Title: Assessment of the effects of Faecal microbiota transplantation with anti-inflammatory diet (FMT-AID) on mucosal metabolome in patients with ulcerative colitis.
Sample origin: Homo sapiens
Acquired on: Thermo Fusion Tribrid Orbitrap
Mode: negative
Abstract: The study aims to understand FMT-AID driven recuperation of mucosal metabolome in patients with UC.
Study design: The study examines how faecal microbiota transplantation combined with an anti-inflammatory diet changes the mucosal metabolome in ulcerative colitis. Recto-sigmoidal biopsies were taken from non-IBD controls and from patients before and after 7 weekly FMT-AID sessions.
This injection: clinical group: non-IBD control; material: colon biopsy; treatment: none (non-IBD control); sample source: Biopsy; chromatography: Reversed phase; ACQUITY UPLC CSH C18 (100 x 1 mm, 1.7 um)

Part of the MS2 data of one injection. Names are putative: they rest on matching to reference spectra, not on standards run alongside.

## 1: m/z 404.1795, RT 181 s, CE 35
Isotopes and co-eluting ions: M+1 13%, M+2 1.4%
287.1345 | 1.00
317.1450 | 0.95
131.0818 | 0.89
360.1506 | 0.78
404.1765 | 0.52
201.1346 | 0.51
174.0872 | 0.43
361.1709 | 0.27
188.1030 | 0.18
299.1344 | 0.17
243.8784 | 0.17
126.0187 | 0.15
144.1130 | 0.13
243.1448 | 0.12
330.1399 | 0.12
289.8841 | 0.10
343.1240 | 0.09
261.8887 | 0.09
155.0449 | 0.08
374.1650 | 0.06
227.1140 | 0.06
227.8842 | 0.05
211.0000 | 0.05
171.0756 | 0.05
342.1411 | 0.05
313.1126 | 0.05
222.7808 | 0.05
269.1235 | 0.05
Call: Composition C15H26N5O8-; not identified further. Class: Polypeptides. Confidence 1.00.
Peak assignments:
126.0187 C5H4NO3-
131.0818 C5H11N2O2-
144.1130 C6H14N3O-
155.0449 C6H7N2O3-
171.0756 C7H11N2O3-
174.0872 C6H12N3O3-
188.1030 C7H14N3O3-
201.1346 C8H17N4O2-
227.1140 C9H15N4O3-
243.1448 C10H19N4O3-
287.1345 C11H19N4O5-
299.1344 C12H19N4O5-
313.1126 C12H17N4O6- (C3H9NO2 lost)
317.1450 C12H21N4O6- (C3H5NO2 lost)
330.1399 C12H20N5O6- (C3H6O2 lost)
343.1240 C13H19N4O7- (C2H7NO lost)
360.1506 C13H22N5O7- (C2H4O lost)
361.1709 C14H25N4O7- (HNCO lost)
374.1650 C14H24N5O7- (CH2O lost)
404.1765 precursor

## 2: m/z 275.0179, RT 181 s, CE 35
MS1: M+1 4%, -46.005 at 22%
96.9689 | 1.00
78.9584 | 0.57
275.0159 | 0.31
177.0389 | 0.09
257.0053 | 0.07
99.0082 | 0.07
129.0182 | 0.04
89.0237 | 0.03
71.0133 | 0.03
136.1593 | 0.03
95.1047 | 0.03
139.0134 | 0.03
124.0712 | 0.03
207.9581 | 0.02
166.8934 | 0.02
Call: [M-H]-, C6H13O10P, O=C(O)C(O)C(O)C(O)C(O)COP(=O)(O)O, 6-phosphogluconic acid [level 2].
Peak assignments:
71.0133 C3H3O2-
78.9584 O3P- metaphosphate
96.9689 H2O4P- dihydrogen phosphate
99.0082 C4H3O3-
129.0182 C5H5O4-
177.0389 C6H9O6- from *CC(O)C(O)C(O)C(O)C(=O)O
257.0053 C6H10O9P- (H2O lost)
275.0159 precursor

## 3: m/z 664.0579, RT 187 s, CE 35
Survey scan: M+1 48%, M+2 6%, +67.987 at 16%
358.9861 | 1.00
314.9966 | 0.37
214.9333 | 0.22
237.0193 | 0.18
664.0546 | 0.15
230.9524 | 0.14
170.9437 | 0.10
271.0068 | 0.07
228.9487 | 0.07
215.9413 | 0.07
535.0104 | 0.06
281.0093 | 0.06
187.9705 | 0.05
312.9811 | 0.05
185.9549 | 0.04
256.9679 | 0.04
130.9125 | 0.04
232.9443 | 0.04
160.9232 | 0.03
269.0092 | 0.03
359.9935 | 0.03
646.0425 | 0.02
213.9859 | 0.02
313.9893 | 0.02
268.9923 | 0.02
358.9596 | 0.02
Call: No annotation.

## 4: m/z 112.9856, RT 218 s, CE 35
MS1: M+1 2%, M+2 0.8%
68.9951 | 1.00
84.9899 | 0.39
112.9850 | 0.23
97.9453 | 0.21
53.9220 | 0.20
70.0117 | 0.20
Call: Ion C2F3O2-, likely [M-H]- of C2HF3O2; structure open. Class: Carboxylic acids and derivatives. Confidence 0.92.
Peak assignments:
68.9951 CF3- (CO2 lost)
84.9899 CF3O- (CO lost)
112.9850 precursor
Possible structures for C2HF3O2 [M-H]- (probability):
Trifluoroacetic acid, O=C(O)C(F)(F)F 0.41
2,2-difluoro-2-hydroxyacetyl fluoride, O=C(F)C(O)(F)F 0.19
other 0.40

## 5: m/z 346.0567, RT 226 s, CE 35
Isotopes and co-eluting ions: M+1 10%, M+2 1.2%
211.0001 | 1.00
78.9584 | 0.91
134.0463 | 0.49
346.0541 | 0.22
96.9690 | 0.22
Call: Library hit: 3'-AMP; C10H14N5O7P; [M-H]-; Nc1ncnc2c1ncn2C1OC(CO)C(OP(=O)(O)O)C1O. (Nucleosides, nucleotides, and analogues > Ribonucleoside 3'-phosphates).
Peak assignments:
78.9584 O3P- metaphosphate
96.9690 H2O4P- dihydrogen phosphate
134.0463 C5H4N5- deprotonated adenine
211.0001 C5H8O7P- from *C1OC(CO)C(OP(=O)(O)O)C1O
346.0541 precursor

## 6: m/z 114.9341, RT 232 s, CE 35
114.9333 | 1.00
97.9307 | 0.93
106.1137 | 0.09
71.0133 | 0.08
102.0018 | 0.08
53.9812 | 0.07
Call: Not annotated.

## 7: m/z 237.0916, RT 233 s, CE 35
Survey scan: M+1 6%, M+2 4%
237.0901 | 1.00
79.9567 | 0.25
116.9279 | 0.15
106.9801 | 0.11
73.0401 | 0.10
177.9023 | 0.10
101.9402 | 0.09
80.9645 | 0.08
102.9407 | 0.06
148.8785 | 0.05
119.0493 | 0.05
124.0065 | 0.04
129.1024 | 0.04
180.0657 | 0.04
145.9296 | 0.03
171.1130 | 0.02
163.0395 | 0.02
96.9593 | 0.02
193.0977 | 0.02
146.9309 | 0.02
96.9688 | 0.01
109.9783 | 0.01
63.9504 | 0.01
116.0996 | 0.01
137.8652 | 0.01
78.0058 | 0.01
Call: Ion C8H17N2O4S-, likely [M-H]- of C8H18N2O4S; structure open. Confidence 0.94.
Peak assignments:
73.0401 C2H5N2O-
80.9645 HO3S-
96.9593 HO4S-
106.9801 C2H3O3S-
119.0493 C8H7O-
124.0065 C2H6NO3S-
129.1024 C6H13N2O-
171.1130 C8H15N2O2- (H2O2S lost)
237.0901 precursor

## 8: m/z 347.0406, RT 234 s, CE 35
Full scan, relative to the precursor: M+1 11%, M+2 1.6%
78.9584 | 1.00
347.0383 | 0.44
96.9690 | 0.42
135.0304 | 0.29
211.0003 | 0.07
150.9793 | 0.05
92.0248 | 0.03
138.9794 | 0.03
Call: Level 2: Inosine-5'-monophosphate | C10H13N4O8P | [M-H]- | O=c1[nH]cnc2c1ncn2C1OC(COP(=O)(O)O)C(O)C1O.
Peak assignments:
78.9584 O3P- metaphosphate
92.0248 C4H2N3-
96.9690 H2O4P- dihydrogen phosphate
135.0304 C5H3N4O- from *n1cnc2c(=O)[nH]cnc21
138.9794 C2H4O5P-
150.9793 C3H4O5P-
211.0003 C5H8O7P- from *C1OC(COP(=O)(O)O)C(O)C1O
347.0383 precursor

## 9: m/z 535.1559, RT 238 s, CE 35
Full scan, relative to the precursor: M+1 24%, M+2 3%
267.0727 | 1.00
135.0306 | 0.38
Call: Composition C20H23N8O10-; not identified further. Class: Purine nucleosides. Confidence 0.99.
Peak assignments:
135.0306 C5H3N4O-

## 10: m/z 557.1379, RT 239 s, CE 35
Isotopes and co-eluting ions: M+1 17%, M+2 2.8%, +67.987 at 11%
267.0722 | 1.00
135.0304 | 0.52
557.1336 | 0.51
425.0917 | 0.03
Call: Composition C20H22N8NaO10-; not identified further. Another ion of the same compound would help confirm this. Confidence 0.97.
Peak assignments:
135.0304 C5H3N4O-
557.1336 precursor

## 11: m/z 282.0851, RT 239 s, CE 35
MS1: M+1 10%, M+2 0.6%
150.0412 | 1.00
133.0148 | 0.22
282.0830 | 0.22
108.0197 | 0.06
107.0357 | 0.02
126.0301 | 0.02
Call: Putatively Guanosine (C10H13N5O5, [M-H]-): N=c1nc(O)c2ncn(C3OC(CO)C(O)C3O)c2[nH]1. (Nucleosides, nucleotides, and analogues / Purine nucleosides).
Peak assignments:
107.0357 C4H3N4-
108.0197 C4H2N3O-
126.0301 C4H4N3O2-
150.0412 C5H4N5O- from *n1cnc2c(O)nc(=N)[nH]c21
282.0830 precursor

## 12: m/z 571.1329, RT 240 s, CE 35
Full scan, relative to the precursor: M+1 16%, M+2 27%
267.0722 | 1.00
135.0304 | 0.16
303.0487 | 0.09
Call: Composition C20H24ClN8O10-; not identified further. Another ion of the same compound would help confirm this. Confidence 0.97.
Peak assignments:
135.0304 C5H3N4O-

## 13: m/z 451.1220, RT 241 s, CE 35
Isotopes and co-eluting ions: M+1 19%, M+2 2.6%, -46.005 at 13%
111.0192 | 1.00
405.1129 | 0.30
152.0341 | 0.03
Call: Composition C16H23N2O13-; not identified further. Class: Pyrimidine nucleosides. Confidence 0.99.
Peak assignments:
111.0192 C4H3N2O2-
405.1129 C15H21N2O11- (CH2O2 lost)

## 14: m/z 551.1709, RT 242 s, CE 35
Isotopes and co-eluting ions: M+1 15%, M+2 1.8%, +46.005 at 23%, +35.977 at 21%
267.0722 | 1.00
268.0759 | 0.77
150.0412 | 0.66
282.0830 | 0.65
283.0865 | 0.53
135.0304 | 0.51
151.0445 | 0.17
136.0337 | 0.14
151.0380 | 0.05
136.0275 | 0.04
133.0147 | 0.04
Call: Unknown.

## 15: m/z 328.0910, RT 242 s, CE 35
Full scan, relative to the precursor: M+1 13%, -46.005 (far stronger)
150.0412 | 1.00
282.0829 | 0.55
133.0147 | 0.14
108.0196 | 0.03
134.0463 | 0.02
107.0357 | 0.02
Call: Composition C11H14N5O7-; not identified further. Class: Purine nucleosides. Confidence 1.00.
Peak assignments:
150.0412 C5H4N5O-
282.0829 C10H12N5O5- (CH2O2 lost)

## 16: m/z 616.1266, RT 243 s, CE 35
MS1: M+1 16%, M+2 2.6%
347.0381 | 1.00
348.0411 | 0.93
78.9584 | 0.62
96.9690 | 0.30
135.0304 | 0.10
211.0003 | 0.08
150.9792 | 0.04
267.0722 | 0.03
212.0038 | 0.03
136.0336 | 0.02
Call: No confident match or formula.

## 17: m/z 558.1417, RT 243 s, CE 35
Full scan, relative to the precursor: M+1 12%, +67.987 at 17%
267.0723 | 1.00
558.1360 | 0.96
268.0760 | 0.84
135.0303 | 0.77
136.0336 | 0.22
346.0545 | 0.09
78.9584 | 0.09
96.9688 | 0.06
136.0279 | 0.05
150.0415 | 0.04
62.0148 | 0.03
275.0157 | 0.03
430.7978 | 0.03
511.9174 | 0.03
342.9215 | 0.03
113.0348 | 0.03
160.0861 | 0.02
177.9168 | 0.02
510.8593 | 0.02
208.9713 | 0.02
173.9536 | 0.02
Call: No confident match or formula.

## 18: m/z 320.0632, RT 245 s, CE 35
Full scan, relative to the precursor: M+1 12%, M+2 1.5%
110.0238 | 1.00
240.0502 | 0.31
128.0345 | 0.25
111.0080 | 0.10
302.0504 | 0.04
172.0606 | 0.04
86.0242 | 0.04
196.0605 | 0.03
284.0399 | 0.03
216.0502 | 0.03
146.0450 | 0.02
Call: Ion C11H14NO10-, likely [M-H]- of C11H15NO10; structure open. Class: Carboxylic acids and derivatives. Confidence 1.00.
Peak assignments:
86.0242 C3H4NO2-
110.0238 C5H4NO2-
111.0080 C5H3O3-
128.0345 C5H6NO3-
172.0606 C7H10NO4-
240.0502 C10H10NO6- (CH4O4 lost)
302.0504 C11H12NO9- (H2O lost)
Possible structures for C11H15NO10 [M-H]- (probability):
O=C(O)CCC(NC(=O)CC(O)(CC(=O)O)C(=O)O)C(=O)O 0.47
O=C(O)CCC(NC(=O)C(O)(CC(=O)O)CC(=O)O)C(=O)O 0.30
other 0.23

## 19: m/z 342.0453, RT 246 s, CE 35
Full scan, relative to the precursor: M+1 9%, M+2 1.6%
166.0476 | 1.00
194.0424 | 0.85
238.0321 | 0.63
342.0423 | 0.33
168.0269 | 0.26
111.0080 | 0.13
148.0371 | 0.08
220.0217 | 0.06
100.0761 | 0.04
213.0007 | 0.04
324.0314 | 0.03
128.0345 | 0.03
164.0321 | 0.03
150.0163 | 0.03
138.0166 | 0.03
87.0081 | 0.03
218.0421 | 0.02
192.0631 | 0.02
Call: Ion C11H13NNaO10-, likely [M+Na-2H]- of C11H15NO10; structure open. Class: Carboxylic acids and derivatives. Another ion of the same compound would help confirm this. Confidence 0.93.
Peak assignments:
111.0080 C5H3O3-
148.0371 C6H7NNaO2-
166.0476 C6H9NNaO3-
168.0269 C5H7NNaO4-
194.0424 C7H9NNaO4-
220.0217 C8H7NNaO5-
238.0321 C8H9NNaO6-
342.0423 precursor

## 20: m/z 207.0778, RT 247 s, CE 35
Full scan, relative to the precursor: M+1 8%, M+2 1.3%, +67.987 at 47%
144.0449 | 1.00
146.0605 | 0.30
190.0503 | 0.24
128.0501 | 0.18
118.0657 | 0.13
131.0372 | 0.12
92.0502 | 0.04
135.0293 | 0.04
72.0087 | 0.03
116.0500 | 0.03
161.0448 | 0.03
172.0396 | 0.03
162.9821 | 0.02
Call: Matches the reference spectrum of Kynurenine. Formula C10H12N2O3, ion [M-H]-, structure Nc1ccccc1C(=O)CC(N)C(=O)O. (Organic oxygen compounds / Organooxygen compounds).
Peak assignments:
72.0087 C2H2NO2-
92.0502 C6H6N- from *c1ccccc1N
116.0500 C8H6N- (C2H5NO3 lost)
118.0657 C8H8N- (C2H3NO3 lost)
128.0501 C9H6N- (CH5NO3 lost)
131.0372 C8H5NO-•
144.0449 C9H6NO- (CH5NO2 lost)
146.0605 C9H8NO- (CH3NO2 lost)
172.0396 C10H6NO2- (H2O + NH3 lost)
190.0503 C10H8NO3- (NH3 lost)

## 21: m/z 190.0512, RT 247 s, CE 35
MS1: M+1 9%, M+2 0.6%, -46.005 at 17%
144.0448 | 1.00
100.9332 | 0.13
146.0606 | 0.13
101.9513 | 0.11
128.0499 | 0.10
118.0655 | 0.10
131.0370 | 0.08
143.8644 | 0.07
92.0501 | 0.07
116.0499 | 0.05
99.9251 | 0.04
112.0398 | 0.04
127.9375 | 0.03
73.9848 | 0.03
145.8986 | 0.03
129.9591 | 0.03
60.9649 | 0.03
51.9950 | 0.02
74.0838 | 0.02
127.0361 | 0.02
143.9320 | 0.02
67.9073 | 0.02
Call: Composition C10H8NO3-; not identified further. Confidence 0.99.
Peak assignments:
92.0501 C6H6N- (C4H2O3 lost)
116.0499 C8H6N- (C2H2O3 lost)
118.0655 C8H8N- (C2O3 lost)
128.0499 C9H6N- (CH2O3 lost)
144.0448 C9H6NO- (CH2O2 lost)
146.0606 C9H8NO- (CO2 lost)

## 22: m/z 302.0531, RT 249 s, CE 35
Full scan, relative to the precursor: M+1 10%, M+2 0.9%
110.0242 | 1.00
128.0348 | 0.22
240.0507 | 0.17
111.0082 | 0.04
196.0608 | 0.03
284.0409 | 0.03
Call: Ion C11H12NO9-, likely [M-H]- of C11H13NO9; structure open. Confidence 0.98.
Peak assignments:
110.0242 C5H4NO2-
128.0348 C5H6NO3-
240.0507 C10H10NO6- (CH2O3 lost)
Possible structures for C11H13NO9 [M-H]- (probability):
O=C(O)CCC(C(=O)O)N1C(=O)CC(O)(CC(=O)O)C1=O 0.12
O=C(O)C=C(CC(=O)NC(CCC(=O)O)C(=O)O)C(=O)O (in silico) 0.11
other 0.77
